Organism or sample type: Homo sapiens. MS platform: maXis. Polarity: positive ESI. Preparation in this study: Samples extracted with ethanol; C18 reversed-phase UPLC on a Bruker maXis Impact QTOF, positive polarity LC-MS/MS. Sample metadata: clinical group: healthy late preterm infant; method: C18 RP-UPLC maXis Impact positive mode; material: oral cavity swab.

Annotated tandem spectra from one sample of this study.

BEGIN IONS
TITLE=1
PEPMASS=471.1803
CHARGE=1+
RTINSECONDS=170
471.1807 100 C20H32NaO11+ precursor
234.0853 25
259.0743 8
441.1662 6
235.0871 6
283.1500 4 C13H24NaO5+
185.0397 4
261.1074 4 C13H18NaO4+
201.0395 3
265.1414 2
277.1064 2 C13H18NaO5+
244.0764 2
285.0642 2 C12H13O8+
213.1135 2 C11H17O4+
259.1041 2 C8H19O9+
209.0781 2 C9H14NaO4+
262.1106 2
219.0583 2
END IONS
Likely formula C20H32O11 ([M+Na]+, ion C20H32NaO11+). Estimated probability 0.95.
Possible structures for C20H32O11 [M+Na]+ (probability): COc1cc(OC(CO)COC2OC(CO)C(O)C(O)C2O)c(OC)cc1CCCO (23%); COc1cc(CCCO)cc(OC)c1OC(CO)COC1OC(CO)C(O)C(O)C1O (in silico) (15%); something else (62%)

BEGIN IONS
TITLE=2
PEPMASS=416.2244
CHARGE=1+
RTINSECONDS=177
216.1216 100 C10H18NO4+
159.0641 30 C7H11O4+
123.1160 25 C9H15+
202.1059 24 C9H16NO4+
416.2250 15 C20H34NO8+ precursor
217.1248 12
115.0379 10 C5H7O3+
102.0903 7 C5H12NO+
242.1371 6 C12H20NO4+
145.0486 6 C6H9O4+
99.0427 5 C5H7O2+
176.0913 5 C7H14NO4+
81.0686 4 C6H9+
124.1196 3
203.1096 3
84.0791 3
160.0669 2
END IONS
Likely formula C20H33NO8 ([M+H]+, ion C20H34NO8+). Estimated probability 0.98.
Possible structures for C20H33NO8 [M+H]+ (probability): COC(=O)CCC(=O)OCCN1C(C)(C)CC(OC(=O)CCC(=O)O)CC1(C)C (in silico) (17%); something else (83%)

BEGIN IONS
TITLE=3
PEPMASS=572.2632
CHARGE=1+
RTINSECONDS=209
167.0687 100 C9H11O3+
337.1005 32
193.0840 20 C11H13O3+
307.1466 17 C24H19+
365.1337 15
163.0729 11
355.1481 11
168.0728 10
387.1736 10
181.0848 8 C10H13O3+
405.1835 8
181.0475 8
237.1086 7
233.1174 6 C14H17O3+
569.3126 6
338.1034 6
219.0961 6
149.0581 5 C9H9O2+
END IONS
The ion is C27H42NO12+. Estimated probability 0.99.

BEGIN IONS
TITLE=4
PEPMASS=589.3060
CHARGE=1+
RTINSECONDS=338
227.1226 100
383.1968 57
401.2072 53
213.1065 51
189.1083 48
125.0936 36
171.0974 30
397.2112 29
415.2231 28
553.2845 19 C28H35F2N8O2+ (loss of 2 H2O)
571.2952 19 C28H37F2N8O3+ (loss of H2O)
157.0824 17
175.0912 16
228.1257 14
402.2105 13
153.0875 13
245.1314 12
365.1875 12
END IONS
Formula C28H38F2N8O4 ([M+H]+), rings plus double bonds: 13. No structure assigned.
